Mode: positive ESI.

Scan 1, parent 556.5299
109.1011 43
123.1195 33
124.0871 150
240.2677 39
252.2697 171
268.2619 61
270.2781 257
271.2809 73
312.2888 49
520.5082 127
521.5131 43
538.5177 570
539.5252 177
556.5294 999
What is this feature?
Likely formula C34H69NO4 ([M+H]+, ion C34H70NO4+). (p = 0.96). RT 9.3 min.
Peaks:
109.1011 C8H13+
240.2677 C16H34N+
268.2619 C17H34NO+
270.2781 C17H36NO+
312.2888 C19H38NO2+
520.5082 C34H66NO2+ loss of 2 H2O
538.5177 C34H68NO3+ loss of H2O
556.5294 precursor

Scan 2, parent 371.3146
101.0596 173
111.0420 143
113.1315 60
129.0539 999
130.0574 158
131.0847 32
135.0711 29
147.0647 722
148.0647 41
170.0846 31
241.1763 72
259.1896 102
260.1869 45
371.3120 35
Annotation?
Level 3: C22H42O4 | [M+H]+ | Di(2-ethylhexyl) adipate or isomer | CCCCC(CC)COC(=O)CCCCC(=O)OCC(CC)CCCC. RT 8.3 min.
Peaks:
101.0596 C5H9O2+
129.0539 C6H9O3+
147.0647 C6H11O4+
259.1896 C14H27O4+
371.3120 precursor

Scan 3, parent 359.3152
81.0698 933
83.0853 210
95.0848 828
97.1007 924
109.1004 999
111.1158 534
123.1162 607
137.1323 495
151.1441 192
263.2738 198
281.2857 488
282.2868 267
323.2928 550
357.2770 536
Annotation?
Likely formula C21H42O4 ([M+H]+, ion C21H43O4+). (p = 0.96). RT 7.5 min.
Structure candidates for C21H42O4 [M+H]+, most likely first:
0.15 CCCCCCCCCCCCCCCC(O)CC(O)COC(C)=O (in silico)
0.85 other
Peaks:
81.0698 C6H9+
83.0853 C6H11+
95.0848 C7H11+
97.1007 C7H13+
109.1004 C8H13+
111.1158 C8H15+
123.1162 C9H15+
137.1323 C10H17+
323.2928 C21H39O2+ loss of 2 H2O

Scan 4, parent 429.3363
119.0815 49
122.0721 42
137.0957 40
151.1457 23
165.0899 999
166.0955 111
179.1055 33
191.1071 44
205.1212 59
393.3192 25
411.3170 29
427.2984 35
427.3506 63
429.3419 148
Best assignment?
Composition C28H45O3+; not identified further. (p = 0.96). RT 8.0 min.
Peaks:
137.0957 C9H13O+
165.0899 C10H13O2+
205.1212 C13H17O2+

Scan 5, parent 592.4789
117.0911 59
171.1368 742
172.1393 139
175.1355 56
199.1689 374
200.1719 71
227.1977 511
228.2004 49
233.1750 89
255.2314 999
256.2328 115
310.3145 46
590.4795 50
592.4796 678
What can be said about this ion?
Likely formula C32H62O8 ([M+NH4]+, ion C32H66NO8+). (p = 0.91). RT 8.7 min.
Structure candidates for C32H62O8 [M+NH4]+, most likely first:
0.20 CCCCCCCCCCCCCC(=O)OCCOCCOCCOCCOCCOC(=O)CCCCCCC (in silico)
0.04 CCCCCCCCCCCC(=O)OCCOCCOCCOCCOCCOC(=O)CCCCCCCCC
0.76 other
Peaks:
117.0911 C6H13O2+
171.1368 C10H19O2+
199.1689 C12H23O2+
233.1750 C12H25O4+
255.2314 C16H31O2+
592.4796 precursor

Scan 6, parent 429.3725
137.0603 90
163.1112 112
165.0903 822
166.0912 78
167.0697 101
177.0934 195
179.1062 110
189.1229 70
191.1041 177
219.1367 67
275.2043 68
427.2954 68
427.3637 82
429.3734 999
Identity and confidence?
Composition C29H49O2+; not identified further. (p = 0.97). RT 9.1 min.
Peaks:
163.1112 C11H15O+
165.0903 C10H13O2+
179.1062 C11H15O2+
219.1367 C14H19O2+
429.3734 precursor

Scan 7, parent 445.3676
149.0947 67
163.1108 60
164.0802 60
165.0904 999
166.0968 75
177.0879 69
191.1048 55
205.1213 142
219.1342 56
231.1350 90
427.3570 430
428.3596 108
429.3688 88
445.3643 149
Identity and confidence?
Composition C29H49O3+; not identified further. (p = 1.00). RT 8.1 min.
Peaks:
149.0947 C10H13O+
163.1108 C11H15O+
165.0904 C10H13O2+
191.1048 C12H15O2+
205.1213 C13H17O2+
427.3570 C29H47O2+ loss of H2O
445.3643 precursor

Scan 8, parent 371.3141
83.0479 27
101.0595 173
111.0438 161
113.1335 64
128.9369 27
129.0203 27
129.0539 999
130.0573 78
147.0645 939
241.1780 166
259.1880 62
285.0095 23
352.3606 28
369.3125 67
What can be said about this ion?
Tentative: Di(2-ethylhexyl) adipate (C22H42O4, [M+H]+), CCCCC(CC)COC(=O)CCCCC(=O)OCC(CC)CCCC, or a close isomer. RT 8.3 min.
Peaks:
101.0595 C5H9O2+
111.0438 C6H7O2+
129.0539 C6H9O3+
147.0645 C6H11O4+
241.1780 C14H25O3+
259.1880 C14H27O4+

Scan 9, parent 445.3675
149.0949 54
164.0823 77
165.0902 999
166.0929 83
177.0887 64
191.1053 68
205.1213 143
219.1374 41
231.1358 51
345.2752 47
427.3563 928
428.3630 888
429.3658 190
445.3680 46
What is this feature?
Composition C29H49O3+; not identified further. (p = 1.00). RT 8.0 min.
Peaks:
149.0949 C10H13O+
165.0902 C10H13O2+
191.1053 C12H15O2+
205.1213 C13H17O2+
219.1374 C14H19O2+
231.1358 C15H19O2+
345.2752 C23H37O2+
427.3563 C29H47O2+ loss of H2O
428.3630 C29H48O2+•
445.3680 precursor

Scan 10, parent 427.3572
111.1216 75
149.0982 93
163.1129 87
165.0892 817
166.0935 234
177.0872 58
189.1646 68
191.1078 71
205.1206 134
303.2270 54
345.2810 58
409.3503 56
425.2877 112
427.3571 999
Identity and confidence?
Likely formula C29H46O2 ([M+H]+, ion C29H47O2+). (p = 0.95). RT 7.4 min.
Structure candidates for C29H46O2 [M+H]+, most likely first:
0.34 CC(C)=CCCC(C)=CCCC(C)CCCC1(C)CCc2c(C)c(O)c(C)c(C)c2O1
0.10 Cc1c(C)c2c(c(C)c1O)CCC(C)(CCCC(C)CC=CC(C)C=CCC(C)C)O2
0.07 C=CC(C(C)CCC=C(C)CCCC(C)C)C1(C)CCc2c(C)c(O)c(C)c(C)c2O1
0.49 other
Peaks:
165.0892 C10H13O2+
205.1206 C13H17O2+
427.3571 precursor

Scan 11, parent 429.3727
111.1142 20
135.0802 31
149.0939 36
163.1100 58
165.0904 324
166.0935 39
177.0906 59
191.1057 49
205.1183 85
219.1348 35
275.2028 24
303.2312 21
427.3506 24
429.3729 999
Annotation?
Composition C29H49O2+; not identified further. (p = 0.99). RT 9.1 min.
Structure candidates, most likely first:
0.12 Cc1c(C)c2c(c(C)c1O)C=CC(C)(CCCC(C)CCCC(C)CCCC(C)C)O2 as [M+H]+
0.09 Tocopherylquinone, CC1=C(C)C(=O)C(CCC(C)(O)CCCC(C)CCCC(C)CCCC(C)C)=C(C)C1=O as [M+H-H2O]+
0.04 Cc1c(C)c2c(c(C)c1O)CCC(C)(CCCC(C)CCCC(C)CCCC(C)(C)O)O2 as [M+H-H2O]+
0.03 13-hydroxy-alpha-tocopherol, Cc1c(C)c2c(c(C)c1O)CCC(C)(CCCC(C)CCCC(C)CCCC(C)CO)O2 as [M+H-H2O]+
0.72 other
Peaks:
135.0802 C9H11O+
163.1100 C11H15O+
165.0904 C10H13O2+
177.0906 C11H13O2+
191.1057 C12H15O2+
303.2312 C20H31O2+
429.3729 precursor

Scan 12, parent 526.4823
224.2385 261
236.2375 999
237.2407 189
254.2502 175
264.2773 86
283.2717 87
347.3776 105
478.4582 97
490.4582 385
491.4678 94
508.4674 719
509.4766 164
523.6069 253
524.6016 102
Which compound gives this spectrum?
Composition C32H64NO4+; not identified further. (p = 1.00). RT 9.0 min.
Peaks:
236.2375 C16H30N+
478.4582 C31H60NO2+ loss of CH4O2
490.4582 C32H60NO2+ loss of 2 H2O
508.4674 C32H62NO3+ loss of H2O

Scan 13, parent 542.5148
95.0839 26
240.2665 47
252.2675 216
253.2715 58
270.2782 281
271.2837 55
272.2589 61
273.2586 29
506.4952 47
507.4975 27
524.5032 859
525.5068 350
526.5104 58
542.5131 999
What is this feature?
Likely formula C33H67NO4 ([M+H]+, ion C33H68NO4+). Class: Sphingolipids. (p = 1.00). RT 9.4 min.
Peaks:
240.2665 C16H34N+
252.2675 C17H34N+
270.2782 C17H36NO+
524.5032 C33H66NO3+ loss of H2O
542.5131 precursor

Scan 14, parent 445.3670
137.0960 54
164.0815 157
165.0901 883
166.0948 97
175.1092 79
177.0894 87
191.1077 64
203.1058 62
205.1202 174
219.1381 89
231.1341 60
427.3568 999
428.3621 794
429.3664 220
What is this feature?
Composition C29H49O3+; not identified further. Class: Prenol lipids. (p = 1.00). RT 8.1 min.
Peaks:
137.0960 C9H13O+
164.0815 C10H12O2+•
165.0901 C10H13O2+
177.0894 C11H13O2+
203.1058 C13H15O2+
205.1202 C13H17O2+
219.1381 C14H19O2+
427.3568 C29H47O2+ loss of H2O
428.3621 C29H48O2+•

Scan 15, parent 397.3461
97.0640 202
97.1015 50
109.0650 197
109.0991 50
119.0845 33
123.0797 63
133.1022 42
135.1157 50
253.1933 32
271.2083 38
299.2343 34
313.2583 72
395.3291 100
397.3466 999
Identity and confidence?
Likely formula C28H44O ([M+H]+, ion C28H45O+). (p = 0.98). RT 9.1 min.
Structure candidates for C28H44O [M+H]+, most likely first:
0.48 CC(C)C(C)C=CC(C)C1CCC2C3CCC4=CC(=O)CCC4(C)C3CCC12C
0.09 CCC(C=CCC1CCC2C3CCC4=CC(=O)CCC4(C)C3CCC12C)C(C)C
0.05 CC1=CC2=CC(=O)CCC2(C)C2CCC3(C)C(C(C)CCCC(C)C)CCC3C12
0.04 C=CC(C)CCCC(C)C1CCC2C3CCC4=CC(=O)CCC4(C)C3CCC12C
0.34 other
Peaks:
97.0640 C6H9O+
97.1015 C7H13+
109.0650 C7H9O+
119.0845 C9H11+
123.0797 C8H11O+
135.1157 C10H15+
253.1933 C19H25+
299.2343 C21H31O+ loss of C7H14
397.3466 precursor

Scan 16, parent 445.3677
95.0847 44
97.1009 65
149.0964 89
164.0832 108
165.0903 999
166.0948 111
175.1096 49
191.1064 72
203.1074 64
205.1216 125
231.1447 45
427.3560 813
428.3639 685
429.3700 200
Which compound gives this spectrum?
Composition C29H49O3+; not identified further. (p = 1.00). RT 8.0 min.
Peaks:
95.0847 C7H11+
97.1009 C7H13+
164.0832 C10H12O2+•
165.0903 C10H13O2+
175.1096 C12H15O+
191.1064 C12H15O2+
205.1216 C13H17O2+
427.3560 C29H47O2+ loss of H2O
428.3639 C29H48O2+•

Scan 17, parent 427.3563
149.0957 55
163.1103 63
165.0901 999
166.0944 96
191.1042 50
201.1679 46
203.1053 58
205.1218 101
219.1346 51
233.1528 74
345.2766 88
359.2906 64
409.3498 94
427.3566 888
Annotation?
Composition C29H47O2+; not identified further. (p = 0.99). RT 7.4 min.
Structure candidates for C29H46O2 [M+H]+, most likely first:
0.43 CC(C)=CCCC(C)=CCCC(C)CCCC1(C)CCc2c(C)c(O)c(C)c(C)c2O1
0.05 C=CC(C(C)CCC=C(C)CCCC(C)C)C1(C)CCc2c(C)c(O)c(C)c(C)c2O1
0.03 CC(C)=CCCC(C)=CCCC(C)=CCCC(C)CCc1c(C)c(O)c(C)c(C)c1O
0.49 other
Peaks:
149.0957 C10H13O+
163.1103 C11H15O+
165.0901 C10H13O2+
203.1053 C13H15O2+
205.1218 C13H17O2+
233.1528 C15H21O2+
345.2766 C23H37O2+ loss of C6H10
359.2906 C24H39O2+ loss of C5H8
427.3566 precursor

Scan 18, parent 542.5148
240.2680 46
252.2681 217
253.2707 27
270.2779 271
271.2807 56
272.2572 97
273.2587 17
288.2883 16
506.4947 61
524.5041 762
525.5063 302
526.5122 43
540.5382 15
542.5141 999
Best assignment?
Likely formula C33H67NO4 ([M+H]+, ion C33H68NO4+). Class: Sphingolipids. (p = 1.00). RT 9.4 min.
Peaks:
240.2680 C16H34N+
252.2681 C17H34N+
270.2779 C17H36NO+
272.2572 C16H34NO2+
524.5041 C33H66NO3+ loss of H2O
542.5141 precursor

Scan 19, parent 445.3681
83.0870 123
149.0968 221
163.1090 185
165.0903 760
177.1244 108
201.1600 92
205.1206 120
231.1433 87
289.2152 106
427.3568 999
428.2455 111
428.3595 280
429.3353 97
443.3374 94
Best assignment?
Composition C29H49O3+; not identified further. (p = 0.93). RT 7.4 min.
Peaks:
165.0903 C10H13O2+
205.1206 C13H17O2+
289.2152 C19H29O2+
427.3568 C29H47O2+ loss of H2O
429.3353 C28H45O3+ loss of CH4

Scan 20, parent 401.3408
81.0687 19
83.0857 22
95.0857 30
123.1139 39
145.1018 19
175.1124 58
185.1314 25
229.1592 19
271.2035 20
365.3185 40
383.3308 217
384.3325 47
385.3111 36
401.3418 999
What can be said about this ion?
Likely formula C27H44O2 ([M+H]+, ion C27H45O2+). (p = 0.97). RT 8.1 min.
Structure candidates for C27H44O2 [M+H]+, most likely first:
0.30 7-Oxocholesterol, CC(C)CCCC(C)C1CCC2C3C(=O)C=C4CC(O)CCC4(C)C3CCC12C
0.09 7-Dehydrocholesterol 5,6-oxide, CC(C)CCCC(C)C1CCC2C3=CC4OC45CC(O)CCC5(C)C3CCC21C
0.07 Cholesta-5,7-diene-1,3-diol, CC(C)CCCC(C)C1CCC2C3=CC=C4CC(O)CC(O)C4(C)C3CCC21C
0.06 CC1=C(C=CC2=CCCC3(C)C2CCC3C(C)CCCC(C)C)CC(O)CC1O
0.04 CC(C)CCCC(C)C1CCC2C3C(=O)C=C4CCCC(O)C4(C)C3CCC12C
0.44 other
Peaks:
81.0687 C6H9+
83.0857 C6H11+
95.0857 C7H11+
185.1314 C14H17+
271.2035 C19H27O+
365.3185 C27H41+ loss of 2 H2O
383.3308 C27H43O+ loss of H2O
401.3418 precursor

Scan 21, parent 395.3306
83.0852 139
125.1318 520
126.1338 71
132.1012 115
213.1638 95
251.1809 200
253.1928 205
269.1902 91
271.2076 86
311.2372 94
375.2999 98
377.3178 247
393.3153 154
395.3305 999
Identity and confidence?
Composition C28H43O+; not identified further. (p = 0.93). RT 8.0 min.
Structure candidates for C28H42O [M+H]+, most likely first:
0.35 CC(C)C(C)C=CC(C)C1CC=C2C3=C(CCC21C)C1(C)CCC(O)CC1=CC3
0.65 other
Peaks:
83.0852 C6H11+
125.1318 C9H17+
213.1638 C16H21+
253.1928 C19H25+
269.1902 C19H25O+
311.2372 C22H31O+ loss of C6H12
377.3178 C28H41+ loss of H2O
395.3305 precursor

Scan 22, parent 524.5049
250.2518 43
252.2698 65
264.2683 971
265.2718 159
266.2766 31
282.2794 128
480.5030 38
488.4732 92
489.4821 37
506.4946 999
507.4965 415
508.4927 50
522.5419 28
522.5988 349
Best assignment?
Cer 18:1;O2/15:0, C33H65NO3, [M+H]+; ceramide by its class-specific fragments. RT 9.5 min.
Peaks:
250.2518 C17H32N+
264.2683 C18H34N+
282.2794 C18H36NO+

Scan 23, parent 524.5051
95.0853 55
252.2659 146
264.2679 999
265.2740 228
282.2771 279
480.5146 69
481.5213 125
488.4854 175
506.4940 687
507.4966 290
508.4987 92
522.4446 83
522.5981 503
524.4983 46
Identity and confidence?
Level 3: Cer 18:1;O2/15:0 | C33H65NO3 | [M+H]+. RT 9.5 min.
Peaks:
95.0853 C7H11+
252.2659 C17H34N+
264.2679 C18H34N+
282.2771 C18H36NO+
524.4983 precursor

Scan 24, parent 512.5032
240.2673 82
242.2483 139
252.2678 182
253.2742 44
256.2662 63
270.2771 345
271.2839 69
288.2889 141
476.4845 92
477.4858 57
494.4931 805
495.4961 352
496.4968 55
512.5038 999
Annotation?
Likely formula C32H65NO3 ([M+H]+, ion C32H66NO3+). (p = 1.00). RT 9.4 min.
Peaks:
240.2673 C16H34N+
252.2678 C17H34N+
270.2771 C17H36NO+
288.2889 C17H38NO2+
494.4931 C32H64NO2+ loss of H2O
512.5038 precursor

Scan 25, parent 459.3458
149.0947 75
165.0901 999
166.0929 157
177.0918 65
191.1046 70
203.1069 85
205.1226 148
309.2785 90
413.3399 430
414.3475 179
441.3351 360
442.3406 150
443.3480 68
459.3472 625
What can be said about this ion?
Composition C29H47O4+; not identified further. Class: Prenol lipids. (p = 0.99). RT 7.8 min.
Peaks:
149.0947 C10H13O+
165.0901 C10H13O2+
191.1046 C12H15O2+
309.2785 C20H37O2+
413.3399 C28H45O2+ loss of CH2O2
414.3475 C28H46O2+•
441.3351 C29H45O3+ loss of H2O
459.3472 precursor

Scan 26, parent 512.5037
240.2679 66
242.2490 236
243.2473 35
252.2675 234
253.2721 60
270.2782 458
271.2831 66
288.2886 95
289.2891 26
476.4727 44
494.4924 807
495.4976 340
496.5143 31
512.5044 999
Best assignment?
Likely formula C32H65NO3 ([M+H]+, ion C32H66NO3+). (p = 0.99). RT 9.3 min.
Peaks:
240.2679 C16H34N+
252.2675 C17H34N+
270.2782 C17H36NO+
288.2886 C17H38NO2+
494.4924 C32H64NO2+ loss of H2O
512.5044 precursor

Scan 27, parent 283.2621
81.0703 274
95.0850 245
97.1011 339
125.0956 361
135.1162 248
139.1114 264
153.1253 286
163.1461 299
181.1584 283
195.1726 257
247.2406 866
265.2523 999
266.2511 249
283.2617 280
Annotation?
Composition C18H35O2+; not identified further. (p = 1.00). RT 7.7 min.
Peaks:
81.0703 C6H9+
95.0850 C7H11+
97.1011 C7H13+
125.0956 C8H13O+
135.1162 C10H15+
139.1114 C9H15O+
181.1584 C12H21O+
195.1726 C13H23O+ loss of C5H12O
247.2406 C18H31+ loss of 2 H2O
265.2523 C18H33O+ loss of H2O
283.2617 precursor

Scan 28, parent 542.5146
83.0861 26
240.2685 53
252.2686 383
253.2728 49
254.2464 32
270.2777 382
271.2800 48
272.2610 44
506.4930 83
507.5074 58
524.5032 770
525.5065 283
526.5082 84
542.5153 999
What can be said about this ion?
Likely formula C33H67NO4 ([M+H]+, ion C33H68NO4+). Class: Sphingolipids. (p = 0.98). RT 9.4 min.
Peaks:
240.2685 C16H34N+
252.2686 C17H34N+
254.2464 C16H32NO+
270.2777 C17H36NO+
506.4930 C33H64NO2+ loss of 2 H2O
524.5032 C33H66NO3+ loss of H2O
542.5153 precursor

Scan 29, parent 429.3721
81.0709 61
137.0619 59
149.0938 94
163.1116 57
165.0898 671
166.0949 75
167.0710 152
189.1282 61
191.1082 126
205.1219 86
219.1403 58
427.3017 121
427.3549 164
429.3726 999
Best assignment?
Composition C29H49O2+; not identified further. (p = 0.99). RT 9.3 min.
Peaks:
163.1116 C11H15O+
165.0898 C10H13O2+
205.1219 C13H17O2+
429.3726 precursor

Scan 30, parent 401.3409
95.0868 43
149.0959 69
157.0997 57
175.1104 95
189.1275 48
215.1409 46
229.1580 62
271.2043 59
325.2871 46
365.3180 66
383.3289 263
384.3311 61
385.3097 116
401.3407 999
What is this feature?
Composition C27H45O2+; not identified further. (p = 1.00). RT 8.1 min.
Peaks:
149.0959 C10H13O+
157.0997 C12H13+
175.1104 C12H15O+
189.1275 C13H17O+
215.1409 C15H19O+
229.1580 C16H21O+
271.2043 C19H27O+
325.2871 C24H37+ loss of C3H8O2
365.3180 C27H41+ loss of 2 H2O
383.3289 C27H43O+ loss of H2O
385.3097 C26H41O2+ loss of CH4
401.3407 precursor

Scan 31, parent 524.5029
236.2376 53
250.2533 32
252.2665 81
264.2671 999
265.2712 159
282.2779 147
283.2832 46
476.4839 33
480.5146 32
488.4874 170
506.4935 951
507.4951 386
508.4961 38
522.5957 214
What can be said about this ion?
Head-group and chain ions give ceramide: Cer 18:1;O2/15:0, C33H65NO3, [M+H]+. RT 9.5 min.
Peaks:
252.2665 C17H34N+
264.2671 C18H34N+
282.2779 C18H36NO+
506.4935 C33H64NO2+ loss of H2O

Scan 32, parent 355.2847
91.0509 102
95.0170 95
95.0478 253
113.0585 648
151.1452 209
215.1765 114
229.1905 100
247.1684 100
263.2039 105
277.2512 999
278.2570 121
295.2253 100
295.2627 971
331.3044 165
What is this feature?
Composition C21H39O4+; not identified further. (p = 0.90). RT 7.4 min.
Peaks:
95.0478 C6H7O+
113.0585 C6H9O2+
277.2512 C19H33O+ loss of C2H6O3
295.2253 C18H31O3+ loss of C3H8O
295.2627 C19H35O2+ loss of C2H4O2

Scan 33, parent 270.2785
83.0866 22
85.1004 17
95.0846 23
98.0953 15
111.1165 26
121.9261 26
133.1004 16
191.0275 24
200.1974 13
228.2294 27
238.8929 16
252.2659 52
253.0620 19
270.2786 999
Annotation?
Composition C17H36NO+; not identified further. (p = 0.99). RT 8.1 min.
Peaks:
85.1004 C6H13+
95.0846 C7H11+
98.0953 C6H12N+
111.1165 C8H15+
228.2294 C14H30NO+ loss of C3H6
252.2659 C17H34N+ loss of H2O
270.2786 precursor

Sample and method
Organism: Homo sapiens
Mass spectrometer: maXis
Preparation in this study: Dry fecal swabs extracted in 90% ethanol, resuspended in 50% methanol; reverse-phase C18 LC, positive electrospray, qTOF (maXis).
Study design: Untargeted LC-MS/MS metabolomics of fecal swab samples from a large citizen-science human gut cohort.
Clinical group: unhealthy (not otherwise specified)
Material: feces
Extract: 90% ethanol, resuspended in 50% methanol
Title: AmericanGut3K dataset
